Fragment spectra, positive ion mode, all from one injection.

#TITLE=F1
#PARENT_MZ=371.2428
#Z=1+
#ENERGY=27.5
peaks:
353.2324 [999] = C20H33O5+ (loss of H2O)
279.1956 [719] = C17H27O3+ (loss of C3H8O3)
297.2060 [347] = C17H29O4+ (loss of C3H6O2)
251.2008 [322] = C16H27O2+
111.0445 [317] = C6H7O2+
125.0600 [284] = C7H9O2+
233.1901 [254] = C16H25O+
69.0706 [218] = C5H9+
163.1120 [187] = C11H15O+
95.0861 [177] = C7H11+
177.1278 [172] = C12H17O+
205.1955 [168] = C15H25+
81.0707 [152] = C6H9+
149.1325 [147] = C11H17+
107.0859 [145] = C8H11+
121.1015 [138] = C9H13+
109.1017 [122] = C8H13+
123.1172 [121] = C9H15+
195.1379 [115] = C12H19O2+
93.0705 [109] = C7H9+
159.1168 [101] = C12H15+
135.1171 [100] = C10H15+
$$$$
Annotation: Ion C20H35O6+, likely [M+H]+ of C20H34O6; structure open.

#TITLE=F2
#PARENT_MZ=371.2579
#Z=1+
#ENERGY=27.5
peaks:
109.1016 [999] = C8H13+
371.2574 [679] = precursor
81.0706 [373] = C6H9+
135.1169 [299] = C10H15+
69.0708 [291] = C5H9+
95.0861 [230] = C7H11+
93.0706 [156] = C7H9+
67.0550 [99] = C5H7+
107.0863 [90] = C8H11+
121.1009 [89] = C9H13+
55.0551 [73] = C4H7+
353.2479 [68] = C24H33O2+ (loss of H2O)
119.0861 [63] = C9H11+
123.1171 [58] = C9H15+
57.0708 [53] = C4H9+
83.0860 [50] = C6H11+
325.2519 [45] = C23H33O+ (loss of CH2O2)
105.0701 [44] = C8H9+
96.0891 [41]
266.0106 [40]
$$$$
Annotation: Ion formula C24H35O3+; adduct and structure open.

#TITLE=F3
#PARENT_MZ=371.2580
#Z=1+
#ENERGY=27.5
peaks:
371.2578 [999] = precursor
241.1588 [232] = C17H21O+
69.0707 [168] = C5H9+
199.1116 [95] = C14H15O+
147.1168 [80] = C11H15+
213.1634 [75] = C16H21+
109.1016 [74] = C8H13+
297.2187 [72]
173.0965 [71] = C12H13O+
149.1324 [65] = C11H17+
315.1965 [63] = C20H27O3+ (loss of C4H8)
279.2108 [61] = C21H27+ (loss of C3H8O3)
95.0860 [55] = C7H11+
107.0860 [55] = C8H11+
185.0964 [51] = C13H13O+
185.1327 [51] = C14H17+
255.1741 [51] = C18H23O+
223.1479 [50] = C17H19+
121.1014 [49] = C9H13+
157.1010 [47] = C12H13+
81.0704 [45] = C6H9+
119.0857 [45] = C9H11+
$$$$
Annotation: Ion formula C24H35O3+; adduct and structure open.

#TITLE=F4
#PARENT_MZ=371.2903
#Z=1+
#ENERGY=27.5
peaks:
133.0608 [999] = C4H9N2O3+
354.2639 [967]
87.0560 [758] = C3H7N2O+
88.0399 [441] = C3H6NO2+
95.0860 [272] = C7H11+
71.0862 [218] = C5H11+
57.0709 [210] = C4H9+
81.0707 [209] = C6H9+
256.2640 [159] = C16H34NO+
83.0862 [132] = C6H11+
85.1020 [119] = C6H13+
109.1015 [74] = C8H13+
239.2374 [73]
69.0707 [70] = C5H9+
116.0343 [69] = C4H6NO3+
74.0244 [53] = C2H4NO2+
67.0551 [44] = C5H7+
$$$$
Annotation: C20H38N2O4, [M+H]+: CCCCCCCCCCCCCCCC(=O)NC(CC(N)=O)C(=O)O or an isomer (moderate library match). Chain, branch and double-bond positions are not determined.

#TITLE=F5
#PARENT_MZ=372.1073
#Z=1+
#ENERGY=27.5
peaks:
354.0971 [999] = C19H16NO6+ (loss of H2O)
372.1068 [920] = precursor
206.1176 [365]
339.0739 [235] = C18H13NO6+•
326.1024 [207] = C18H16NO5+ (loss of CH2O2)
162.0549 [126] = C9H8NO2+
310.0713 [115] = C17H12NO5+ (loss of C2H6O2)
165.0548 [107] = C9H9O3+
324.0508 [86] = C17H10NO6+ (loss of C2H8O)
296.0530 [65]
338.0659 [50] = C18H12NO6+ (loss of CH6O)
295.0840 [47]
311.0796 [43]
$$$$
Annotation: Ion C19H18NO7+, likely [M+H]+ of C19H17NO7; structure open.
Ranked candidates for C19H17NO7 [M+H]+: 0.06 COc1ccc2c(c1OC)C(=O)N1CCc3cc(O)c(O)cc3C1(O)C2=O (in silico) | 0.05 COc1cc2c(cc1OC)N1C(=O)c3c(ccc(OC)c3OC)C1OC2=O | 0.89 something else

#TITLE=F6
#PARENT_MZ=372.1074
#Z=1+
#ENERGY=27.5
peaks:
354.0969 [999] = C19H16NO6+ (loss of H2O)
372.1075 [949] = precursor
339.0731 [228] = C18H13NO6+•
326.1022 [177] = C18H16NO5+ (loss of CH2O2)
310.0706 [140] = C17H12NO5+ (loss of C2H6O2)
162.0549 [126] = C9H8NO2+
311.0778 [66]
165.0546 [64] = C9H9O3+
324.0503 [64] = C17H10NO6+ (loss of C2H8O)
295.0834 [44]
296.0568 [43] = C16H10NO5+ (loss of C3H8O2)
$$$$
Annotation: Ion C19H18NO7+, likely [M+H]+ of C19H17NO7; structure open.
Ranked candidates for C19H17NO7 [M+H]+: 0.06 COc1ccc2c(c1OC)C(=O)N1CCc3cc(O)c(O)cc3C1(O)C2=O (in silico) | 0.05 COc1cc2c(cc1OC)N1C(=O)c3c(ccc(OC)c3OC)C1OC2=O | 0.89 something else

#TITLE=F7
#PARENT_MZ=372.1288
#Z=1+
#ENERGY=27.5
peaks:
97.0289 [999] = C5H5O2+
142.0499 [626] = C6H8NO3+
130.0500 [606] = C5H8NO3+
256.0814 [492] = C11H14NO6+
238.0708 [471] = C11H12NO5+
114.0552 [468] = C5H8NO2+
84.0451 [445] = C4H6NO+
192.0653 [267] = C10H10NO3+
81.0343 [251] = C5H5O+
164.0702 [210] = C9H10NO2+
109.0288 [188] = C6H5O2+
274.0921 [187] = C11H16NO7+ (loss of C5H6O2)
226.0711 [176] = C10H12NO5+
127.0393 [159] = C6H7O3+
85.0291 [114] = C4H5O2+
99.0447 [108] = C5H7O2+
140.0707 [77] = C7H10NO2+
136.0755 [76] = C8H10NO+
68.0503 [62] = C4H6N+
154.0499 [55] = C7H8NO3+
180.0658 [52] = C9H10NO3+
220.0604 [51] = C11H10NO4+
$$$$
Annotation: Ion formula C16H22NO9+; adduct and structure open.

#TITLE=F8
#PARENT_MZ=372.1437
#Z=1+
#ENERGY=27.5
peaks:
344.1490 [999] = C19H22NO5+ (loss of CO)
372.1443 [704] = precursor
312.1228 [500] = C18H18NO4+ (loss of C2H4O2)
294.1113 [290]
314.1022 [275] = C17H16NO5+ (loss of C3H6O)
311.1149 [213] = C18H17NO4+•
329.1273 [163] = C18H19NO5+•
310.1075 [45] = C18H16NO4+ (loss of C2H6O2)
280.0955 [44]
296.0938 [44]
$$$$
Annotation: Ion C20H22NO6+, likely [M+H]+ of C20H21NO6; structure open.
Ranked candidates for C20H21NO6 [M+H]+: 0.10 COc1cc2c(cc1O)C(=Cc1ccc(OC)c(OC)c1O)N(C=O)CC2 (in silico) | 0.90 something else

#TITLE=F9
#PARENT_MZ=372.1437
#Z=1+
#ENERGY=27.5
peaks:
344.1490 [999] = C19H22NO5+ (loss of CO)
372.1440 [729] = precursor
312.1227 [551] = C18H18NO4+ (loss of C2H4O2)
294.1120 [325] = C18H16NO3+ (loss of C2H6O3)
314.1020 [305] = C17H16NO5+ (loss of C3H6O)
329.1253 [275] = C18H19NO5+•
311.1147 [186] = C18H17NO4+•
296.0910 [88] = C17H14NO4+ (loss of C3H8O2)
328.1175 [77] = C18H18NO5+ (loss of C2H4O)
354.1334 [71] = C20H20NO5+ (loss of H2O)
310.1070 [69] = C18H16NO4+ (loss of C2H6O2)
191.0943 [64]
280.0968 [64] = C17H14NO3+ (loss of C3H8O3)
283.1203 [55]
$$$$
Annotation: Ion C20H22NO6+, likely [M+H]+ of C20H21NO6; structure open.
Ranked candidates for C20H21NO6 [M+H]+: 0.10 COc1cc2c(cc1O)C(=Cc1ccc(OC)c(OC)c1O)N(C=O)CC2 (in silico) | 0.90 something else

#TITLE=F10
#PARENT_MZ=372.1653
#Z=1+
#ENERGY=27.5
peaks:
210.1125 [999] = C11H16NO3+
372.1659 [922] = precursor
121.0651 [500] = C8H9O+
192.1021 [135] = C11H14NO2+
150.0917 [96] = C9H12NO+
85.0290 [89] = C4H5O2+
181.0854 [88] = C10H13O3+
354.1172 [76]
208.0971 [73] = C11H14NO3+
167.0701 [71] = C9H11O3+
147.0440 [58] = C9H7O2+
354.1558 [54] = C17H24NO7+ (loss of H2O)
193.0861 [46] = C11H13O3+
97.0291 [43] = C5H5O2+
111.0443 [43] = C6H7O2+
175.0757 [43] = C11H11O2+
$$$$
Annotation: Best ion formula, uncertain: C17H26NO8+.

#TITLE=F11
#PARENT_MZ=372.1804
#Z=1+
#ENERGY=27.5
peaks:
206.1176 [999] = C12H16NO2+
372.1809 [794] = precursor
192.1019 [746] = C11H14NO2+
179.0942 [115] = C10H13NO2+•
$$$$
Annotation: Ion formula C21H26NO5+; adduct and structure open.

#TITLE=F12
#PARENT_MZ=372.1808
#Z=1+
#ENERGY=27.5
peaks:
372.1808 [999] = precursor
191.1068 [231] = C12H15O2+
194.0812 [133] = C10H12NO3+
206.1177 [120] = C12H16NO2+
151.0390 [97] = C8H7O3+
220.1333 [67] = C13H18NO2+
153.0546 [62] = C8H9O3+
160.0884 [61] = C11H12O+•
224.0551 [58] = C10H10NO5+
204.1015 [54] = C12H14NO2+
315.1225 [48] = C18H19O5+ (loss of C3H7N)
176.0826 [45] = C11H12O2+•
58.0661 [42] = C3H8N+
190.0996 [41] = C12H14O2+•
227.0702 [39] = C14H11O3+
222.1119 [35] = C12H16NO3+
125.0600 [33] = C7H9O2+
192.1019 [32] = C11H14NO2+
283.0965 [27] = C17H15O4+ (loss of C4H11NO)
208.0611 [22] = C10H10NO4+
149.0601 [20] = C9H9O2+
178.0989 [19]
$$$$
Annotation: Best ion formula, uncertain: C21H26NO5+.

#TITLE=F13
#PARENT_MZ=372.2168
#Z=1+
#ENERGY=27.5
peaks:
372.2166 [999] = precursor
81.0706 [546] = C6H9+
164.0706 [509] = C9H10NO2+
95.0861 [441] = C7H11+
67.0551 [339] = C5H7+
107.0859 [131] = C8H11+
93.0704 [129] = C7H9+
121.0650 [112] = C8H9O+
131.0858 [88] = C10H11+
149.1329 [83] = C11H17+
109.1015 [80] = C8H13+
79.0550 [72] = C6H7+
121.1014 [62] = C9H13+
173.1326 [47] = C13H17+
105.0702 [45] = C8H9+
147.1168 [39] = C11H15+
145.1011 [34] = C11H13+
135.0808 [32] = C9H11O+
91.0547 [24] = C7H7+
$$$$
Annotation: Ion formula C22H30NO4+; adduct and structure open.

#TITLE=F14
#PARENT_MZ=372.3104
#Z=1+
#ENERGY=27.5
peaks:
354.3003 [999] = C21H40NO3+ (loss of H2O)
60.0453 [864] = C2H6NO+
262.2526 [378] = C18H32N+
372.3110 [339] = precursor
280.2626 [275] = C18H34NO+ (loss of C3H8O3)
74.0608 [222] = C3H8NO+
95.0861 [192] = C7H11+
81.0706 [187] = C6H9+
116.0709 [172] = C5H10NO2+
67.0551 [142] = C5H7+
93.0705 [133] = C7H9+
336.2895 [124] = C21H38NO2+ (loss of 2 H2O)
119.0859 [108] = C9H11+
98.0604 [102] = C5H8NO+
133.1012 [102] = C10H13+
69.0707 [101] = C5H9+
298.2741 [95] = C18H36NO2+ (loss of C3H6O2)
57.0344 [92] = C3H5O+
79.0550 [89] = C6H7+
121.1019 [89] = C9H13+
94.0658 [51] = C6H8N+
105.0705 [46] = C8H9+
$$$$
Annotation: Ion formula C21H42NO4+; adduct and structure open.

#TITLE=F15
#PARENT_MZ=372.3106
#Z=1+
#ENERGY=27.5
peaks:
354.3002 [999] = C21H40NO3+ (loss of H2O)
331.2245 [919]
372.3117 [615] = precursor
88.0764 [358] = C4H10NO+
98.0606 [346] = C5H8NO+
116.0709 [336] = C5H10NO2+
84.0451 [329] = C4H6NO+
306.2793 [217] = C20H36NO+ (loss of CH6O3)
324.2883 [189]
86.0608 [152] = C4H8NO+
88.0220 [93]
70.0660 [85] = C4H8N+
95.0861 [78] = C7H11+
55.0551 [44] = C4H7+
67.0551 [44] = C5H7+
81.0706 [44] = C6H9+
$$$$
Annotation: Ion formula C21H42NO4+; adduct and structure open.

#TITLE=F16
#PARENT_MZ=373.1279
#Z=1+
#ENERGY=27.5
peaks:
145.0285 [999] = C9H5O2+
177.0546 [936] = C10H9O3+
117.0338 [250] = C8H5O+
201.0546 [193] = C12H9O3+
137.0599 [145] = C8H9O2+
149.0597 [117] = C9H9O2+
299.0743 [108]
119.0494 [63] = C8H7O+
147.0436 [56] = C9H7O2+
325.1068 [52] = C19H17O5+ (loss of CH4O2)
89.0392 [49] = C7H5+
265.0864 [47] = C17H13O3+
$$$$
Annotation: Ion formula C20H21O7+; adduct and structure open.

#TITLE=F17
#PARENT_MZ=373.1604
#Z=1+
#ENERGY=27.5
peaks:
81.0455 [999] = C4H5N2+
127.0503 [813] = C5H7N2O2+
373.1615 [398] = precursor
253.0816 [296] = C11H13N2O5+
109.0400 [290] = C5H5N2O+
271.0922 [281] = C11H15N2O6+
137.0598 [115] = C8H9O2+
85.0289 [108] = C4H5O2+
86.0971 [97] = C5H12N+
234.9908 [66]
147.0765 [56] = C5H11N2O3+
97.0288 [54] = C5H5O2+
69.0342 [50] = C4H5O+
99.0559 [44] = C4H7N2O+
169.0612 [40] = C7H9N2O3+
$$$$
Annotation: Ion C16H25N2O8+, likely [M+H]+ of C16H24N2O8; structure open.

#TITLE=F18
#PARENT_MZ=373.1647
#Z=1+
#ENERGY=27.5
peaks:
165.0911 [999] = C10H13O2+
194.0938 [907] = C11H14O3+•
119.0495 [781] = C8H7O+
151.0756 [639] = C9H11O2+
165.0546 [607] = C9H9O3+
179.0703 [380] = C10H11O3+
193.0858 [369] = C11H13O3+
91.0549 [350] = C7H7+
163.0757 [318] = C10H11O2+
207.1012 [297] = C12H15O3+
138.0676 [244] = C8H10O2+•
147.0441 [229] = C9H7O2+
327.0734 [216]
373.1623 [202] = precursor
137.0597 [192] = C8H9O2+
133.0650 [138] = C9H9O+
150.0676 [129] = C9H10O2+•
109.0651 [115] = C7H9O+
105.0340 [62] = C7H5O+
105.0702 [58] = C8H9+
121.0648 [58] = C8H9O+
124.0521 [58]
$$$$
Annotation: Ion formula C21H25O6+; adduct and structure open.

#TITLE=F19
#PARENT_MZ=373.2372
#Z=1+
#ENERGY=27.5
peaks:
373.2371 [999] = precursor
99.0445 [754] = C5H7O2+
145.1013 [374] = C11H13+
257.1895 [303] = C18H25O+
105.0703 [266] = C8H9+
159.1168 [265] = C12H15+
131.0856 [239] = C10H11+
133.1014 [237] = C10H13+
91.0547 [178] = C7H7+
119.0856 [175] = C9H11+
147.1169 [175] = C11H15+
81.0343 [171] = C5H5O+
117.0701 [145] = C9H9+
173.1322 [126] = C13H17+
53.0396 [111] = C4H5+
275.2003 [98] = C18H27O2+ (loss of C5H6O2)
81.0706 [97] = C6H9+
95.0860 [94] = C7H11+
93.0703 [89] = C7H9+
67.0551 [82] = C5H7+
107.0859 [71] = C8H11+
171.1165 [69] = C13H15+
$$$$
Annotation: Ion formula C23H33O4+; adduct and structure open.

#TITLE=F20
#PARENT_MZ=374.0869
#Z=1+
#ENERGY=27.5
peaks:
177.0546 [999] = C10H9O3+
195.0653 [452] = C10H11O4+
145.0285 [287] = C9H5O2+
85.0290 [152] = C4H5O2+
314.0667 [50] = C16H12NO6+ (loss of C2H4O2)
374.0832 [41] = precursor
$$$$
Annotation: Precursor ion composition C18H16NO8+; no structure assigned.

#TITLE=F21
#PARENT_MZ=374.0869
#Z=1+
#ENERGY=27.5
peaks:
374.0858 [999] = precursor
137.0597 [662] = C8H9O2+
314.0655 [620] = C16H12NO6+ (loss of C2H4O2)
298.0707 [610] = C16H12NO5+ (loss of C2H4O3)
328.0811 [486] = C17H14NO6+ (loss of CH2O2)
270.0756 [450] = C15H12NO4+
356.0760 [266] = C18H14NO7+ (loss of H2O)
284.0917 [253] = C16H14NO4+ (loss of C2H2O4)
312.0873 [108] = C17H14NO5+ (loss of CH2O3)
296.0559 [107] = C16H10NO5+ (loss of C2H6O3)
269.0672 [88]
85.0291 [77] = C4H5O2+
195.1012 [62]
225.0780 [62]
257.0684 [61]
254.0801 [57]
145.0283 [52] = C9H5O2+
177.0541 [52] = C10H9O3+
301.0603 [52]
178.0583 [34]
146.0316 [33]
$$$$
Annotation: Ion formula C18H16NO8+; adduct and structure open.
Ranked candidates for C18H15NO8 [M+H]+: 0.15 COC(=O)c1cc(-c2ccc(C(=O)C(=O)O)cc2OC)cc(C(=O)OC)n1 | 0.85 something else

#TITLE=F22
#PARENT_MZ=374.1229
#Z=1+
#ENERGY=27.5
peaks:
298.1074 [999] = C17H16NO4+ (loss of C2H4O3)
254.0809 [459] = C15H12NO3+
374.1227 [368] = precursor
342.0974 [292] = C18H16NO6+ (loss of CH4O)
270.1127 [193] = C16H16NO3+
239.0935 [103] = C15H13NO2+•
266.0813 [78] = C16H12NO3+
268.0970 [75] = C16H14NO3+
58.0661 [71] = C3H8N+
238.0856 [58] = C15H12NO2+
$$$$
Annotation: Best ion formula, uncertain: C19H20NO7+.

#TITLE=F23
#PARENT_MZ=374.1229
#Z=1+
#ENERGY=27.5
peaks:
298.1074 [999] = C17H16NO4+ (loss of C2H4O3)
254.0809 [459] = C15H12NO3+
374.1227 [368] = precursor
342.0974 [292] = C18H16NO6+ (loss of CH4O)
270.1127 [193] = C16H16NO3+
239.0935 [103] = C15H13NO2+•
266.0813 [78] = C16H12NO3+
268.0970 [75] = C16H14NO3+
58.0661 [71] = C3H8N+
238.0856 [58] = C15H12NO2+
$$$$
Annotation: Best ion formula, uncertain: C19H20NO7+.

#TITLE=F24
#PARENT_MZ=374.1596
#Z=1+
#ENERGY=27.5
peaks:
374.1596 [999] = precursor
192.1019 [437] = C11H14NO2+
356.1491 [307] = C20H22NO5+ (loss of H2O)
86.0971 [229] = C5H12N+
284.0912 [200] = C16H14NO4+ (loss of C4H10O2)
300.0865 [153] = C16H14NO5+ (loss of C4H10O)
314.1021 [134] = C17H16NO5+ (loss of C3H8O)
208.0970 [112] = C11H14NO3+
285.1126 [110] = C17H17O4+ (loss of C3H7NO2)
165.0547 [79] = C9H9O3+
225.0912 [66] = C15H13O2+
151.0750 [60] = C9H11O2+
299.0788 [58] = C16H13NO5+•
253.0865 [54] = C16H13O3+
58.0660 [43] = C3H8N+
190.0861 [39] = C11H12NO2+
328.1545 [37] = C19H22NO4+ (loss of CH2O2)
199.1807 [35]
227.1751 [32]
178.0860 [25] = C10H12NO2+
297.1120 [25] = C18H17O4+ (loss of C2H7NO2)
293.0799 [22] = C18H13O4+ (loss of C2H11NO2)
$$$$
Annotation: Ion C20H24NO6+, likely [M+H]+ of C20H23NO6; structure open.

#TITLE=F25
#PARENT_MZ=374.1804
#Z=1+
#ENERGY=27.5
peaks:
356.1703 [999] = C17H26NO7+ (loss of H2O)
125.0473 [681] = C6H7NO2+•
374.1805 [498] = precursor
99.0446 [468] = C5H7O2+
86.0971 [467] = C5H12N+
194.1176 [439] = C11H16NO2+
230.1384 [353] = C11H20NO4+
212.1280 [332] = C11H18NO3+
258.1327 [320]
222.1120 [303] = C12H16NO3+
240.1229 [250] = C12H18NO4+
120.0447 [247] = C7H6NO+
138.0548 [234] = C7H8NO2+
88.0400 [226] = C3H6NO2+
97.0290 [214] = C5H5O2+
81.0341 [170] = C5H5O+
300.1230 [161]
328.1740 [129]
276.1438 [120] = C12H22NO6+ (loss of C5H6O2)
85.0290 [119] = C4H5O2+
178.1226 [111] = C11H16NO+
143.0577 [109]
$$$$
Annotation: Best ion formula, uncertain: C17H28NO8+.

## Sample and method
Study organism: Coptis chinensis
Instrument: Q Exactive
Dataset: Reference metabolome of Coptis chinensis, several tissues, redundant spectra removed
